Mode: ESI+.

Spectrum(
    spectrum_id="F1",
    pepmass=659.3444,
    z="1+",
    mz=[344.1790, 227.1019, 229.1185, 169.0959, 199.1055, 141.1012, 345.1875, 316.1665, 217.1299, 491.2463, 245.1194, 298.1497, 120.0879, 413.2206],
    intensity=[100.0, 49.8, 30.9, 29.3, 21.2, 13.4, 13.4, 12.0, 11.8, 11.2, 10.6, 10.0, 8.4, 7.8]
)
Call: Ion C32H47N6O9+, likely [M+H]+ of C32H46N6O9; structure open. Class: Carboxylic acids and derivatives. tR 2.7 min.
Possible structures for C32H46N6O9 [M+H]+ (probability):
CC(N)C(=O)N1CCCC1C(=O)NC(Cc1ccccc1)C(=O)N1CCCC1C(=O)NC(CCC(=O)O)C(=O)NC(C(=O)O)C(C)C (in silico): 0.22
none of these: 0.78
Peak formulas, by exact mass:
217.1299 C8H17N4O3+
141.1012 C7H13N2O+

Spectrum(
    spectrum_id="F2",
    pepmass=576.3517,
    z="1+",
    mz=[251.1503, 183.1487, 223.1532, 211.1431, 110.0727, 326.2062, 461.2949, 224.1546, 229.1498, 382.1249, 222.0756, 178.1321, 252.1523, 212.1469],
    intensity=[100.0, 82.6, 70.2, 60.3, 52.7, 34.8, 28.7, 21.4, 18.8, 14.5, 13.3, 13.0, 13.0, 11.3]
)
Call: Ion C28H46N7O6+, likely [M+H]+ of C28H45N7O6; structure open. Class: Polypeptides. tR 2.9 min.
Possible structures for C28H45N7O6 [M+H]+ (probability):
CC(C)CC(NC(=O)C1CCCN1C(=O)C(CC(C)C)NC(=O)C(N)Cc1cnc[nH]1)C(=O)N1CCCC1C(=O)O: 0.13
CCC(C)C(NC(=O)C1CCCN1C(=O)C(NC(=O)C(N)Cc1cnc[nH]1)C(C)CC)C(=O)N1CCCC1C(=O)O (in silico): 0.04
CCC(C)C(NC(=O)C(N)Cc1cnc[nH]1)C(=O)N1CCCC1C(=O)NC(CC(C)C)C(=O)N1CCCC1C(=O)O (in silico): 0.03
none of these: 0.80
Peak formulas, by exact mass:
211.1431 C11H19N2O2+
183.1487 C10H19N2O+
178.1321 C10H16N3+

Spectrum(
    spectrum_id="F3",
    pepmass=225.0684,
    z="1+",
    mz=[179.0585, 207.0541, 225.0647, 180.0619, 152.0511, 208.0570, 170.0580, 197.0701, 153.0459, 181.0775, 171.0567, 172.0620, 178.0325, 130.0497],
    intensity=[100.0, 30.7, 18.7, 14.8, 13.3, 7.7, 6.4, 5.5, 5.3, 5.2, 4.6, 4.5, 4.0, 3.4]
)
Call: C13H8N2O2, seen as [M+H]+; assigned to phenazine-1-carboxylic acid, O=C(O)c1cccc2nc3ccccc3nc12. Class: Diazanaphthalenes. tR 3.0 min.
Possible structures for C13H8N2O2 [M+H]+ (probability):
phenazine-1-carboxylic acid, O=C(O)c1cccc2nc3ccccc3nc12: 0.93
none of these: 0.07
Peak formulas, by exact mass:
225.0647 C13H9N2O2+ precursor
207.0541 C13H7N2O+ loss of H2O
197.0701 C12H9N2O+ loss of CO
181.0775 C12H9N2+ loss of CO2
179.0585 C12H7N2+ loss of CH2O2
171.0567 C10H7N2O+ loss of C3H2O
170.0580 C11H8NO+ loss of C2HNO
152.0511 C11H6N+ loss of C2H3NO2

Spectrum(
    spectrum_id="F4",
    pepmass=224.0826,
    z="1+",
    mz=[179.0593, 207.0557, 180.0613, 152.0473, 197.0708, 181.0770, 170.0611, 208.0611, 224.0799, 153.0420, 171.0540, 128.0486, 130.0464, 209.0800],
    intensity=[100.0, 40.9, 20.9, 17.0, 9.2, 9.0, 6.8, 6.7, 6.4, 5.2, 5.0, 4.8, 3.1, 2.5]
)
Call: C13H9N3O, seen as [M+H]+; assigned to phenazine-1-carboxamide, NC(=O)c1cccc2nc3ccccc3nc12. Class: Diazanaphthalenes. tR 3.1 min.
Possible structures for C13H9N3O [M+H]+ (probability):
phenazine-1-carboxamide, NC(=O)c1cccc2nc3ccccc3nc12: 0.95
none of these: 0.05
Peak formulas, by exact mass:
224.0799 C13H10N3O+ precursor
207.0557 C13H7N2O+ loss of NH3
197.0708 C12H9N2O+ loss of HCN
181.0770 C12H9N2+ loss of HNCO
179.0593 C12H7N2+ loss of CH3NO
171.0540 C10H7N2O+ loss of C3H3N
170.0611 C11H8NO+ loss of C2H2N2
128.0486 C9H6N+ loss of C4H4N2O

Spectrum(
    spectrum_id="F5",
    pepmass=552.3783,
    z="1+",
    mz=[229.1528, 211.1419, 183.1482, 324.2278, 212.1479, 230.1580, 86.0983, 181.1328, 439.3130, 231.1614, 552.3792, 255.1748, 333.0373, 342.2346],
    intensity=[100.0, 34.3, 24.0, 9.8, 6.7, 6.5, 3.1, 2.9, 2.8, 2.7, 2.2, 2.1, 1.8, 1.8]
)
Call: Ion C28H50N5O6+, likely [M+H]+ of C28H49N5O6; structure open. tR 3.1 min.
Possible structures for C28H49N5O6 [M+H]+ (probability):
CC(C)CC(N)C(=O)N1CCCC1C(=O)NC(CC(C)C)C(=O)N1CCCC1C(=O)NC(CC(C)C)C(=O)O: 0.33
CCC(C)C(N)C(=O)N1CCCC1C(=O)NC(C(=O)N1CCCC1C(=O)NC(C(=O)O)C(C)CC)C(C)CC (in silico): 0.10
none of these: 0.57
Peak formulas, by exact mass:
552.3792 C28H50N5O6+ precursor
229.1528 C11H21N2O3+
183.1482 C10H19N2O+

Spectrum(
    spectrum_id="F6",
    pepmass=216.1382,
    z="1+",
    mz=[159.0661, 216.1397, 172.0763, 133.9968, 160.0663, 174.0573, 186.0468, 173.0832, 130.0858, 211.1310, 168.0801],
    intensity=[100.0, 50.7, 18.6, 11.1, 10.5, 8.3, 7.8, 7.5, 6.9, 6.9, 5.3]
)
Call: Ion C14H18NO+, likely [M+H]+ of C14H17NO; structure open. Class: Quinolines and derivatives. tR 3.3 min.
Peak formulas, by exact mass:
216.1397 C14H18NO+ precursor
172.0763 C11H10NO+ loss of C3H8
168.0801 C12H10N+ loss of C2H8O

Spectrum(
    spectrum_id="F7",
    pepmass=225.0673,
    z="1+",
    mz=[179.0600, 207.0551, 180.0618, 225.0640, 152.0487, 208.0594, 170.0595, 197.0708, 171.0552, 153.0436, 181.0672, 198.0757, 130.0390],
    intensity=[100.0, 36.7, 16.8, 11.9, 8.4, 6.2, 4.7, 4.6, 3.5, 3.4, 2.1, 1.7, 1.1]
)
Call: C13H8N2O2, seen as [M+H]+; assigned to phenazine-1-carboxylic acid, O=C(O)c1cccc2nc3ccccc3nc12. tR 3.4 min.
Possible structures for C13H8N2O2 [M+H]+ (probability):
phenazine-1-carboxylic acid, O=C(O)c1cccc2nc3ccccc3nc12: 0.96
none of these: 0.04
Peak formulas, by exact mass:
225.0640 C13H9N2O2+ precursor
207.0551 C13H7N2O+ loss of H2O
197.0708 C12H9N2O+ loss of CO
179.0600 C12H7N2+ loss of CH2O2
170.0595 C11H8NO+ loss of C2HNO
152.0487 C11H6N+ loss of C2H3NO2

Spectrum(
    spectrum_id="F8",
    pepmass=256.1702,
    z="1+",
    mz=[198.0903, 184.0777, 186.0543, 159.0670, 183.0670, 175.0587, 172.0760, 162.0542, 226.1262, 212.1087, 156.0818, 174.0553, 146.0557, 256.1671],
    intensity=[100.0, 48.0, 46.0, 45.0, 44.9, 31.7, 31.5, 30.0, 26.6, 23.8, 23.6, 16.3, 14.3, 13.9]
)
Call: Composition C17H22NO+; not identified further. Class: Quinolines and derivatives. tR 4.0 min.
Peak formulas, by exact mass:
256.1671 C17H22NO+ precursor
212.1087 C14H14NO+ loss of C3H8
198.0903 C13H12NO+ loss of C4H10
184.0777 C12H10NO+ loss of C5H12
172.0760 C11H10NO+ loss of C6H12
156.0818 C11H10N+ loss of C6H12O

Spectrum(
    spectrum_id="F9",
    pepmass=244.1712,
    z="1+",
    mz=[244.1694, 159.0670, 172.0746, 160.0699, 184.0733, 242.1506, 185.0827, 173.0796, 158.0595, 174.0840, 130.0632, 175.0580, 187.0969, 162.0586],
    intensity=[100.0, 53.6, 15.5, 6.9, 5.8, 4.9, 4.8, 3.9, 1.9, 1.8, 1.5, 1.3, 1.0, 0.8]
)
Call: C16H21NO, seen as [M+H]+; assigned to HHQ, CCCCCCCc1cc(=O)c2ccccc2[nH]1. tR 4.0 min.
Possible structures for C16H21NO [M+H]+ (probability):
HHQ, CCCCCCCc1cc(=O)c2ccccc2[nH]1: 0.97
none of these: 0.03
Peak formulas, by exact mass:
244.1694 C16H22NO+ precursor
172.0746 C11H10NO+ from *CCc1cc(=O)c2ccccc2[nH]1

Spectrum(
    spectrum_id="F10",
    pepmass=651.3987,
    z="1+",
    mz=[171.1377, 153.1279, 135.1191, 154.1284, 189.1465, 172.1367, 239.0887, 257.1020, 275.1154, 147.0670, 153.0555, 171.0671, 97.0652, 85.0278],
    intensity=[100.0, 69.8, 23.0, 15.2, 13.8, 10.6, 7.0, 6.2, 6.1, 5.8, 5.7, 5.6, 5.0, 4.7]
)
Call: Composition C32H59O13+; not identified further. Class: Fatty Acyls. tR 4.9 min.
Peak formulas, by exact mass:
275.1154 C12H19O7+
257.1020 C12H17O6+
239.0887 C12H15O5+
189.1465 C10H21O3+
171.1377 C10H19O2+
171.0671 C8H11O4+
153.1279 C10H17O+
153.0555 C8H9O3+
147.0670 C6H11O4+
97.0652 C6H9O+
85.0278 C4H5O2+

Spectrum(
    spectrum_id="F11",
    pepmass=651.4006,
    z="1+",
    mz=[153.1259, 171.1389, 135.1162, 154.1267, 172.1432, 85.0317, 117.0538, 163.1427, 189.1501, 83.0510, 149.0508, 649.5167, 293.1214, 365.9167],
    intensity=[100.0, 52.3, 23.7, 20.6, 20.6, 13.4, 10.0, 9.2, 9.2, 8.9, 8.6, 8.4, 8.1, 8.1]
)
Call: Ion C32H59O13+, likely [M+H]+ of C32H58O13; structure open. Class: Fatty Acyls. tR 5.3 min.
Possible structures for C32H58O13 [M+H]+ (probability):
Rha-Rha-C10-C10, CCCCCCCC(CC(=O)O)OC(=O)CC(CCCCCCC)OC1OC(C)C(O)C(O)C1OC1OC(C)C(O)C(O)C1O: 0.50
CCCCCCCC(CC(=O)O)OC(=O)CC(CCCCCCC)OC1OC(C)C(O)C(OC2OC(C)C(O)C(O)C2O)C1O: 0.08
none of these: 0.42
Peak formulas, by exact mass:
293.1214 C12H21O8+
189.1501 C10H21O3+
171.1389 C10H19O2+
153.1259 C10H17O+
135.1162 C10H15+
117.0538 C5H9O3+

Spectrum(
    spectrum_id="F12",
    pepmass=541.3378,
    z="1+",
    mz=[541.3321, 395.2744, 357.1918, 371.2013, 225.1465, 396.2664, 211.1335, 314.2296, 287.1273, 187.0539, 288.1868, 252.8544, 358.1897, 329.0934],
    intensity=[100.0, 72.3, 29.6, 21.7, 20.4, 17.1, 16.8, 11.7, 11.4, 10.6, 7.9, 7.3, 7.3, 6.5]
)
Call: Ion C27H50NaO9+, likely [M+Na]+ of C27H50O9; structure open. Class: Fatty Acyls. tR 5.5 min.
Possible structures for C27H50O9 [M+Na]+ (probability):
CCCCCCCCC(CC(=O)OC(CCCCCCC)CC(=O)O)OC1OC(C)C(O)C(O)C1O: 0.07
CCCCCCCCC(CC(=O)O)OC(=O)CC(CCCCCCC)OC1OC(C)C(O)C(O)C1O (in silico): 0.06
none of these: 0.87
Peak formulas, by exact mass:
541.3321 C27H50NaO9+ precursor
395.2744 C21H40NaO5+ loss of C6H10O4
371.2013 C17H32NaO7+ loss of C10H18O2
211.1335 C12H19O3+

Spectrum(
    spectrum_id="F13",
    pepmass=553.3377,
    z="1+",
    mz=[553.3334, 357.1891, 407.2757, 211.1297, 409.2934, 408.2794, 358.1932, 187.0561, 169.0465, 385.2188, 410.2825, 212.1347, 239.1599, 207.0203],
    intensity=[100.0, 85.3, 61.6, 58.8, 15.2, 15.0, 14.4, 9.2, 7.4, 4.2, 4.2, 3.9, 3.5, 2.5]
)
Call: Ion C28H50NaO9+, likely [M+Na]+ of C28H50O9; structure open. Class: Fatty Acyls. tR 5.6 min.
Possible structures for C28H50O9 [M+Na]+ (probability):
CCCCCCC=CCC(CC(=O)OC(CCCCCCC)CC(=O)O)OC1OC(C)C(O)C(O)C1O: 0.12
CCCCCCCC=CC(CC(=O)O)OC(=O)CC(CCCCCCC)OC1OC(C)C(O)C(O)C1O (in silico): 0.11
none of these: 0.77
Peak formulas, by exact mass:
553.3334 C28H50NaO9+ precursor
407.2757 C22H40NaO5+ loss of C6H10O4
239.1599 C12H24NaO3+
211.1297 C10H20NaO3+
169.0465 C6H10NaO4+

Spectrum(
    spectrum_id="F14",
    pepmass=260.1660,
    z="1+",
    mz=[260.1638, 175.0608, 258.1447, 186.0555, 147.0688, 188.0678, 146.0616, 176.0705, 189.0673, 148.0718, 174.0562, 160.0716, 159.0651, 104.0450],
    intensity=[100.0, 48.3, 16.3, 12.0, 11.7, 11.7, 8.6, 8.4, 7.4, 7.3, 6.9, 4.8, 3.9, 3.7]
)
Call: Ion C16H22NO2+, likely [M+H]+ of C16H21NO2; structure open. tR 5.7 min.
Possible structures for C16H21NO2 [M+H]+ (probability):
2-heptyl-3-hydroxy-4(1H)-Quinolone, CCCCCCCc1nc2ccccc2c(O)c1O: 0.36
none of these: 0.64
Peak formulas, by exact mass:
260.1638 C16H22NO2+ precursor
176.0705 C10H10NO2+ loss of C6H12
174.0562 C10H8NO2+ loss of C6H14
146.0616 C9H8NO+ loss of C7H14O

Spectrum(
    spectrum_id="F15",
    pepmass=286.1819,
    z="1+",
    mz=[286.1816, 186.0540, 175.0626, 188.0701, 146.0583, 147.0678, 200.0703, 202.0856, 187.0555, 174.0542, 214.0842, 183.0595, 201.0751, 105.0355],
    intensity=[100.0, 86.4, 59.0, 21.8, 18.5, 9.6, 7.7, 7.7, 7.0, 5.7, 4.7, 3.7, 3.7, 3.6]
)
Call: Ion C18H24NO2+, likely [M+H]+ of C18H23NO2; structure open. Class: Quinolines and derivatives. tR 6.5 min.
Possible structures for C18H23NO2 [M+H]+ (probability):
1-hydroxy-2-(non-1-en-1-yl)quinolin-4-one, CCCCCCCC=Cc1cc(=O)c2ccccc2n1O: 0.30
CCCCCCCC=Cc1[nH]c2ccccc2c(=O)c1O (in silico): 0.12
none of these: 0.58
Peak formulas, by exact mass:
286.1816 C18H24NO2+ precursor
214.0842 C13H12NO2+ loss of C5H12
202.0856 C12H12NO2+ loss of C6H12
200.0703 C12H10NO2+ loss of C6H14
188.0701 C11H10NO2+ loss of C7H14
186.0540 C11H8NO2+ loss of C7H16
174.0542 C10H8NO2+ loss of C8H16
146.0583 C9H8NO+ loss of C9H16O

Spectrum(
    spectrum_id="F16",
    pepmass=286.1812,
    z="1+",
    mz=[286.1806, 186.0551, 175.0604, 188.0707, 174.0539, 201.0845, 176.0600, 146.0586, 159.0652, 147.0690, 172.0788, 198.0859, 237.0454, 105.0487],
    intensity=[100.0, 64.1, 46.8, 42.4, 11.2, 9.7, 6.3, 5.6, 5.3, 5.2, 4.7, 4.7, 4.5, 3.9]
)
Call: Ion C18H24NO2+, likely [M+H]+ of C18H23NO2; structure open. Class: Quinolines and derivatives. tR 8.3 min.
Possible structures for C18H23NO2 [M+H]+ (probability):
1-hydroxy-2-(non-1-en-1-yl)quinolin-4-one, CCCCCCCC=Cc1cc(=O)c2ccccc2n1O: 0.30
CCCCCCCC=Cc1[nH]c2ccccc2c(=O)c1O (in silico): 0.07
none of these: 0.63
Peak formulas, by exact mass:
286.1806 C18H24NO2+ precursor
188.0707 C11H10NO2+ loss of C7H14
186.0551 C11H8NO2+ loss of C7H16
174.0539 C10H8NO2+ loss of C8H16
146.0586 C9H8NO+ loss of C9H16O

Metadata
Organism: Pseudomonas aeruginosa
Instrument: microTOF LC
Sample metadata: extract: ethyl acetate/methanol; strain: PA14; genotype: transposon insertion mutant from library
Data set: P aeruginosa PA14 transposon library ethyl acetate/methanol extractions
